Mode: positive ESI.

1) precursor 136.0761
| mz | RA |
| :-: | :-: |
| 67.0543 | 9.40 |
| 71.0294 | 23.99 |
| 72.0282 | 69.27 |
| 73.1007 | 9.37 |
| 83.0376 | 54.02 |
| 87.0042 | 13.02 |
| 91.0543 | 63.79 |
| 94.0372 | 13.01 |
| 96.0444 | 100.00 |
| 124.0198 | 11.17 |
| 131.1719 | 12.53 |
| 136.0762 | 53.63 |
Composition C8H10NO+; not identified further. Confidence 0.99. Observed at 533 s.
Peak formulas, by exact mass: m/z 136.0762 C8H10NO+ precursor | m/z 96.0444 C5H6NO+ | m/z 91.0543 C7H7+ | m/z 67.0543 C5H7+

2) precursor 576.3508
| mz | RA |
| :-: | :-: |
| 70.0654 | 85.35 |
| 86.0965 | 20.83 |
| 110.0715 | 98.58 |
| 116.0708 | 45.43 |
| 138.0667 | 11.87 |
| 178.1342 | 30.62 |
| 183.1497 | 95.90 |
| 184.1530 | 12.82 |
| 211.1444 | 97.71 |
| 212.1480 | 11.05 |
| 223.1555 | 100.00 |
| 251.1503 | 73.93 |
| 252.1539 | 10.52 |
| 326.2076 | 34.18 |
Ion C28H46N7O6+, likely [M+H]+ of C28H45N7O6; structure open. Class: Polypeptides. Confidence 0.99. Observed at 220 s.
Possible structures for C28H45N7O6 [M+H]+ (probability): CC(C)CC(NC(=O)C1CCCN1C(=O)C(CC(C)C)NC(=O)C(N)Cc1cnc[nH]1)C(=O)N1CCCC1C(=O)O, p=30% | CC(C)CC(N)C(=O)NC(Cc1cnc[nH]1)C(=O)N1CCCC1C(=O)NC(CC(C)C)C(=O)N1CCCC1C(=O)O (in silico), p=4% | something else, p=66%
Peak formulas, by exact mass: m/z 326.2076 C16H28N3O4+ | m/z 211.1444 C11H19N2O2+ | m/z 183.1497 C10H19N2O+ | m/z 178.1342 C10H16N3+ | m/z 138.0667 C6H8N3O+ | m/z 116.0708 C5H10NO2+ | m/z 110.0715 C5H8N3+ | m/z 86.0965 C5H12N+ | m/z 70.0654 C4H8N+

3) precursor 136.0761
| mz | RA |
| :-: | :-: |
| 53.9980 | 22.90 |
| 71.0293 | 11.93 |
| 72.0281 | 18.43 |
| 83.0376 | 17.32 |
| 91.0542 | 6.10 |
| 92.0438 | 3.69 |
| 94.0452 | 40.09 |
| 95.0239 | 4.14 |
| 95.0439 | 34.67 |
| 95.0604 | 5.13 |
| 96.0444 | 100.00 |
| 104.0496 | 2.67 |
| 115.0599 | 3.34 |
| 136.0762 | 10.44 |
Composition C8H10NO+; not identified further. Confidence 0.96. Observed at 336 s.
Peak formulas, by exact mass: m/z 136.0762 C8H10NO+ precursor | m/z 96.0444 C5H6NO+ | m/z 91.0542 C7H7+ | m/z 53.9980 C2NO+

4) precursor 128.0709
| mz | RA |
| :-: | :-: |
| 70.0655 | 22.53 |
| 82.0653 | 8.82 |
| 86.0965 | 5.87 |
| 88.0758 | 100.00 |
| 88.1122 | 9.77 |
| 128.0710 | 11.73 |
Composition C6H10NO2+; not identified further. Confidence 0.98. Observed at 387 s.
Peak formulas, by exact mass: m/z 128.0710 C6H10NO2+ precursor | m/z 82.0653 C5H8N+ | m/z 70.0655 C4H8N+

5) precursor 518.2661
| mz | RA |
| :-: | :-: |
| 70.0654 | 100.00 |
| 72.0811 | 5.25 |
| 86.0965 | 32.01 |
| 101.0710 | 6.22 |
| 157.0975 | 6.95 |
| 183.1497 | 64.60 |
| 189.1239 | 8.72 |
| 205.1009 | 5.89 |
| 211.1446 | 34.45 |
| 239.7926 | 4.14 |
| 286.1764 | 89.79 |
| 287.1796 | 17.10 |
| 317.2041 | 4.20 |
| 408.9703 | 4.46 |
Ion C22H40N5O7S+, likely [M+H]+ of C22H39N5O7S; structure open. Confidence 0.98. Observed at 211 s.
Peak formulas, by exact mass: m/z 317.2041 C19H29N2S+ | m/z 286.1764 C13H24N3O4+ | m/z 211.1446 C11H19N2O2+ | m/z 189.1239 C8H17N2O3+ | m/z 183.1497 C10H19N2O+ | m/z 157.0975 C7H13N2O2+ | m/z 101.0710 C4H9N2O+ | m/z 86.0965 C5H12N+ | m/z 72.0811 C4H10N+ | m/z 70.0654 C4H8N+

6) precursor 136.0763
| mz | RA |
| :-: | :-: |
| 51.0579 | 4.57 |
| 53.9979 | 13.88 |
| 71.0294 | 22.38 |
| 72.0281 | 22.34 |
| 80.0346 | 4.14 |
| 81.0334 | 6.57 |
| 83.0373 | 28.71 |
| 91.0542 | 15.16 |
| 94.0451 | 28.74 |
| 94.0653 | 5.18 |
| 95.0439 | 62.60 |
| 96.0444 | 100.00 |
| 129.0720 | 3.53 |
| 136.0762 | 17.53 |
Composition C8H10NO+; not identified further. Confidence 0.96. Observed at 301 s.
Peak formulas, by exact mass: m/z 136.0762 C8H10NO+ precursor | m/z 96.0444 C5H6NO+ | m/z 94.0653 C6H8N+ | m/z 91.0542 C7H7+ | m/z 81.0334 C5H5O+ | m/z 53.9979 C2NO+

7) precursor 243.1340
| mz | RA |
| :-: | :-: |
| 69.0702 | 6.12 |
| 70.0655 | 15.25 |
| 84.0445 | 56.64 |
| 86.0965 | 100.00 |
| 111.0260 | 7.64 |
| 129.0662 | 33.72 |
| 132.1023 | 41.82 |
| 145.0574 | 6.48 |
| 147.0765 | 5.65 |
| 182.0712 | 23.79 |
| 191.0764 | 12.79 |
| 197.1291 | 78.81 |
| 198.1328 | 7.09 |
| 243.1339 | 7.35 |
Level 3: related to the [M+H]+ ion of Pyroglutamylvaline, CC(C)C(NC(=O)C1CCC(=O)N1)C(=O)O, with +CH2 (+14.0157 Da). So [M+H]+ of C11H18N2O4. The formula is firmer than the structure. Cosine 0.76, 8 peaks. Observed at 195 s.
Peak formulas, by exact mass: m/z 243.1339 C11H19N2O4+ precursor | m/z 197.1291 C10H17N2O2+ | m/z 132.1023 C6H14NO2+ | m/z 129.0662 C5H9N2O2+ | m/z 86.0965 C5H12N+ | m/z 84.0445 C4H6NO+ | m/z 70.0655 C4H8N+ | m/z 69.0702 C5H9+

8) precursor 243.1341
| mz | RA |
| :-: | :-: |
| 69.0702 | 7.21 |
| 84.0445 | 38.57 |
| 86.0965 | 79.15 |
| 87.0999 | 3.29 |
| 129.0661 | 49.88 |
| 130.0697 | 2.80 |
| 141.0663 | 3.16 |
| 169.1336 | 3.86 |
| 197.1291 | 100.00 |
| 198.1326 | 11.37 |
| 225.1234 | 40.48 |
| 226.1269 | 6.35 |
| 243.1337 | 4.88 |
Ion C11H19N2O4+, likely [M+H]+ of C11H18N2O4; structure open. Confidence 0.84. Observed at 182 s.
Possible structures for C11H18N2O4 [M+H]+ (probability): 3-(5-butan-2-yl-3,6-dioxopiperazin-2-yl)propanoic acid, CCC(C)C1NC(=O)C(CCC(=O)O)NC1=O, p=7% | PyroglutamylIsoleucine, CCC(C)C(NC(=O)C1CCC(=O)N1)C(=O)O, p=6% | Pyroglutamylleucine, CC(C)CC(NC(=O)C1CCC(=O)N1)C(=O)O, p=5% | something else, p=82%
Peak formulas, by exact mass: m/z 243.1337 C11H19N2O4+ precursor | m/z 225.1234 C11H17N2O3+ | m/z 197.1291 C10H17N2O2+ | m/z 129.0661 C5H9N2O2+ | m/z 86.0965 C5H12N+ | m/z 84.0445 C4H6NO+ | m/z 69.0702 C5H9+

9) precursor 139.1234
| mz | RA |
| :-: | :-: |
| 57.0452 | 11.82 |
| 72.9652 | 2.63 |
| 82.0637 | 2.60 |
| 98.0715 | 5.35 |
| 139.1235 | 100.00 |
Ion C8H15N2+, likely [M+H]+ of C8H14N2; structure open. Confidence 0.91. Observed at 399 s.
Possible structures for C8H14N2 [M+H]+ (probability): N'-cyclohexyl-N-methylmethanediimine, CN=C=NC1CCCCC1, p=7% | 3-cyclopropylpropyl(methyl)cyanamide, CN(C#N)CCCC1CC1, p=4% | something else, p=89%
Peak formulas, by exact mass: m/z 139.1235 C8H15N2+ precursor | m/z 57.0452 C2H5N2+

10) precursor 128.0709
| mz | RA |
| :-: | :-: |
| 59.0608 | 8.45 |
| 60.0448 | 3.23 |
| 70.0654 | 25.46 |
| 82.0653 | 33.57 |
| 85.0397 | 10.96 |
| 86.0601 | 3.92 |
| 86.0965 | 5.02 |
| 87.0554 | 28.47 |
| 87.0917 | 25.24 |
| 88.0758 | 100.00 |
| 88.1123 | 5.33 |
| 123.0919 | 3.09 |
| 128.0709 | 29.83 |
Composition C6H10NO2+; not identified further. Confidence 0.98. Observed at 414 s.
Peak formulas, by exact mass: m/z 128.0709 C6H10NO2+ precursor | m/z 82.0653 C5H8N+ | m/z 70.0654 C4H8N+

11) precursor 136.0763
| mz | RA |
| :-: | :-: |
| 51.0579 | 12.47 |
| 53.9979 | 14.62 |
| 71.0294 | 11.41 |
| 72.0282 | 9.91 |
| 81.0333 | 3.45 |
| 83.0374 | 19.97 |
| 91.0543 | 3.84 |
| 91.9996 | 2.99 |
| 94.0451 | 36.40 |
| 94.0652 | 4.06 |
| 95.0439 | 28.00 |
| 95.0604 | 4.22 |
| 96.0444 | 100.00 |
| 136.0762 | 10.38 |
Composition C8H10NO+; not identified further. Confidence 0.96. Observed at 350 s.
Peak formulas, by exact mass: m/z 136.0762 C8H10NO+ precursor | m/z 96.0444 C5H6NO+ | m/z 94.0652 C6H8N+ | m/z 53.9979 C2NO+

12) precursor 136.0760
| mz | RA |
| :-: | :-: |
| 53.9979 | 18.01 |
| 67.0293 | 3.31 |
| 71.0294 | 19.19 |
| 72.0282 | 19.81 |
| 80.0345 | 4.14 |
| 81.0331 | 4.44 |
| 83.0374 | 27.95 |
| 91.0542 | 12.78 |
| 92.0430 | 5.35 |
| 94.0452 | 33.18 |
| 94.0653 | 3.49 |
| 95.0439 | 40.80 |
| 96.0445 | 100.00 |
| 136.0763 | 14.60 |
Composition C8H10NO+; not identified further. Confidence 0.96. Observed at 325 s.
Peak formulas, by exact mass: m/z 136.0763 C8H10NO+ precursor | m/z 96.0445 C5H6NO+ | m/z 91.0542 C7H7+ | m/z 81.0331 C5H5O+ | m/z 53.9979 C2NO+

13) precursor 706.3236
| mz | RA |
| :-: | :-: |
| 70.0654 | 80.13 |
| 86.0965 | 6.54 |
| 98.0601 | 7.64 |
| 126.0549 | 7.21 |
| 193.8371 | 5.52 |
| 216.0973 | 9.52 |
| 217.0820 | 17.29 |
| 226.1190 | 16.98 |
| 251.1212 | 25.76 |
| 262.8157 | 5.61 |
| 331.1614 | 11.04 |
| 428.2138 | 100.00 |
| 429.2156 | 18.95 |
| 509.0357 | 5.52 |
Ion C32H48N7O9S+, likely [M+H]+ of C32H47N7O9S; structure open. Confidence 0.92. Observed at 210 s.
Possible structures for C32H47N7O9S [M+H]+ (probability): CSCCC(NC(=O)C(N)Cc1ccccc1)C(=O)N1CCCC1C(=O)N1CCCC1C(=O)NC(CCC(N)=O)C(=O)NC(CO)C(=O)O (in silico), p=8% | CSCCC(N)C(=O)NC(Cc1ccccc1)C(=O)N1CCCC1C(=O)N1CCCC1C(=O)NC(CCC(N)=O)C(=O)NC(CO)C(=O)O (in silico), p=4% | something else, p=88%
Peak formulas, by exact mass: m/z 331.1614 C13H23N4O6+ | m/z 251.1212 C13H19N2OS+ | m/z 226.1190 C10H16N3O3+ | m/z 217.0820 C8H13N2O5+ | m/z 126.0549 C6H8NO2+ | m/z 98.0601 C5H8NO+ | m/z 86.0965 C5H12N+ | m/z 70.0654 C4H8N+

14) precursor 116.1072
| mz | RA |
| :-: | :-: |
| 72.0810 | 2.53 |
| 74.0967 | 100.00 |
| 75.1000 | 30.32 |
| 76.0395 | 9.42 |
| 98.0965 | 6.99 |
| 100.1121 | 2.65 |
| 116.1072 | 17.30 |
Composition C6H14NO+; not identified further. Confidence 1.00. Observed at 395 s.
Peak formulas, by exact mass: m/z 116.1072 C6H14NO+ precursor | m/z 98.0965 C6H12N+ | m/z 74.0967 C4H12N+

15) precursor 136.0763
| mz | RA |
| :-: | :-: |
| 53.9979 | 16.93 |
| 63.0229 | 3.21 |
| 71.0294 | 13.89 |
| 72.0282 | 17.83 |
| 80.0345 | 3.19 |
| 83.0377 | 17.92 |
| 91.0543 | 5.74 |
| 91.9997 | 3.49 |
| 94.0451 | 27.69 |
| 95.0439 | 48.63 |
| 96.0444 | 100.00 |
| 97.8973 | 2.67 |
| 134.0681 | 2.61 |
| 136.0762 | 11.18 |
Composition C8H10NO+; not identified further. Confidence 0.96. Observed at 315 s.
Peak formulas, by exact mass: m/z 136.0762 C8H10NO+ precursor | m/z 96.0444 C5H6NO+ | m/z 91.0543 C7H7+ | m/z 53.9979 C2NO+

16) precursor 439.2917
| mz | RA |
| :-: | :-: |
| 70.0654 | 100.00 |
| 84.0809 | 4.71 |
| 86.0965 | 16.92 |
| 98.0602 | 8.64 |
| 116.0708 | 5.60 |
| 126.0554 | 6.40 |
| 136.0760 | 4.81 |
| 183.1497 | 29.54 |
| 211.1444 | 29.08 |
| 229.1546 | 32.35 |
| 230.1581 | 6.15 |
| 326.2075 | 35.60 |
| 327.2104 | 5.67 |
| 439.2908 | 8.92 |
Ion C22H39N4O5+, likely [M+H]+ of C22H38N4O5; structure open. Confidence 0.99. Observed at 239 s.
Possible structures for C22H38N4O5 [M+H]+ (probability): CC(C)CC(N)C(=O)N1CCCC1C(=O)N1CCCC1C(=O)NC(CC(C)C)C(=O)O, p=4% | CCC(C)C(NC(=O)C1CCCN1C(=O)C1CCCN1C(=O)C(N)CC(C)C)C(=O)O (in silico), p=4% | CCC(C)C(N)C(=O)N1CCCC1C(=O)N1CCCC1C(=O)NC(C(=O)O)C(C)CC (in silico), p=3% | CCC(C)C(N)C(=O)N1CCCC1C(=O)N1CCCC1C(=O)NC(CC(C)C)C(=O)O (in silico), p=3% | something else, p=86%
Peak formulas, by exact mass: m/z 439.2908 C22H39N4O5+ precursor | m/z 326.2075 C16H28N3O4+ | m/z 229.1546 C11H21N2O3+ | m/z 211.1444 C11H19N2O2+ | m/z 183.1497 C10H19N2O+ | m/z 136.0760 C8H10NO+ | m/z 126.0554 C6H8NO2+ | m/z 116.0708 C5H10NO2+ | m/z 98.0602 C5H8NO+ | m/z 86.0965 C5H12N+ | m/z 84.0809 C5H10N+ | m/z 70.0654 C4H8N+

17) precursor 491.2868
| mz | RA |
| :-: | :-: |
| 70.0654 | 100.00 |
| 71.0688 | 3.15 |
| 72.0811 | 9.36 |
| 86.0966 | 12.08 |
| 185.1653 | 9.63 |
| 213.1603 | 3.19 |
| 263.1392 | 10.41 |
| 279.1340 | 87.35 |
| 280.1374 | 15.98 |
Ion C25H39N4O6+, likely [M+H]+ of C25H38N4O6; structure open. Confidence 0.99. Observed at 226 s.
Possible structures for C25H38N4O6 [M+H]+ (probability): CCC(C)C(N)C(=O)NC(C(=O)N1CCCC1C(=O)NC(Cc1ccc(O)cc1)C(=O)O)C(C)C (in silico), p=8% | CCC(C)C(NC(=O)C(N)C(C)C)C(=O)N1CCCC1C(=O)NC(Cc1ccc(O)cc1)C(=O)O (in silico), p=3% | something else, p=89%
Peak formulas, by exact mass: m/z 279.1340 C14H19N2O4+ | m/z 263.1392 C14H19N2O3+ | m/z 185.1653 C10H21N2O+ | m/z 86.0966 C5H12N+ | m/z 72.0811 C4H10N+ | m/z 70.0654 C4H8N+

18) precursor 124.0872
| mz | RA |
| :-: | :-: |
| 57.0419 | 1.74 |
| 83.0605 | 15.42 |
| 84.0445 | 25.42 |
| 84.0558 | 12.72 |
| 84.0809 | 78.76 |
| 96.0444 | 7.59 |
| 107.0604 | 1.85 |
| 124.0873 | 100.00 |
Ion C6H10N3+, likely [M+H]+ of C6H9N3; structure open. Confidence 0.98. Observed at 380 s.
Possible structures for C6H9N3 [M+H]+ (probability): 2-amino-4,6-dimethylpyrimidine, Cc1cc(C)nc(N)n1, p=44% | 2,5-dimethylpyrimidin-4-amine, Cc1ncc(C)c(N)n1, p=7% | something else, p=49%
Peak formulas, by exact mass: m/z 124.0873 C6H10N3+ precursor | m/z 84.0809 C5H10N+ | m/z 84.0558 C3H6N3+ | m/z 83.0605 C4H7N2+

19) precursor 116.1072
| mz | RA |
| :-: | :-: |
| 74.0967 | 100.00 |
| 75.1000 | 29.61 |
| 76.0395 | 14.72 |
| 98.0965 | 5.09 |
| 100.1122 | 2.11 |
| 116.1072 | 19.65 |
Composition C6H14NO+; not identified further. Confidence 1.00. Observed at 408 s.
Peak formulas, by exact mass: m/z 116.1072 C6H14NO+ precursor | m/z 98.0965 C6H12N+ | m/z 74.0967 C4H12N+

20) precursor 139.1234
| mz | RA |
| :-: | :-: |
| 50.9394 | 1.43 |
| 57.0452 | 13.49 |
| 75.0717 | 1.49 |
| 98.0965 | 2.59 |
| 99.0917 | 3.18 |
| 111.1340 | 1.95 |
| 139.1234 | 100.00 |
Composition C8H15N2+; not identified further. Confidence 0.97. Observed at 389 s.
Peak formulas, by exact mass: m/z 139.1234 C8H15N2+ precursor | m/z 99.0917 C5H11N2+ | m/z 98.0965 C6H12N+ | m/z 57.0452 C2H5N2+

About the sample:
Species: Staphylococcus aureus
Acquired on: Q Exactive
Preparation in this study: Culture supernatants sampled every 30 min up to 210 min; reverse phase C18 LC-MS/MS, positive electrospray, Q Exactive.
Sample: material: culture supernatant; method: C18 reverse phase, positive mode, Q Exactive; time: 180 min; medium: cation-adjusted Mueller-Hinton broth
Study: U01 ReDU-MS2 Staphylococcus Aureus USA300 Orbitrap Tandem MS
Tags: RPMI, CA-MHB, Exo-metabolomics
